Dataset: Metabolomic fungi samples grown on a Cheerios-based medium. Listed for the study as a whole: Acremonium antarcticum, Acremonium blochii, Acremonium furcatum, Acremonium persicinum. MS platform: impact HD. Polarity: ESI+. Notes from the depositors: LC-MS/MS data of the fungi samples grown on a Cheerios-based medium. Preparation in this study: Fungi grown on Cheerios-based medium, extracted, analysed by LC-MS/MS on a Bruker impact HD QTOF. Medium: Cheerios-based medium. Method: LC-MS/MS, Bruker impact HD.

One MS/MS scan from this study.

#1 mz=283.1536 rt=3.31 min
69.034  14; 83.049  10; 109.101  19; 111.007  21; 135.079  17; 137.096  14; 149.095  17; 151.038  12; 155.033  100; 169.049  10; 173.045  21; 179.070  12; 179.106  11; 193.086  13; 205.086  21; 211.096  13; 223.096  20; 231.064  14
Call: Assigned ions: 205.086 C12H13O3+, 173.045 C7H9O5+, 155.033 C7H7O4+. C15H23O5+; most likely C15H22O5 as [M+H]+. No structure assigned. Confidence 0.96.
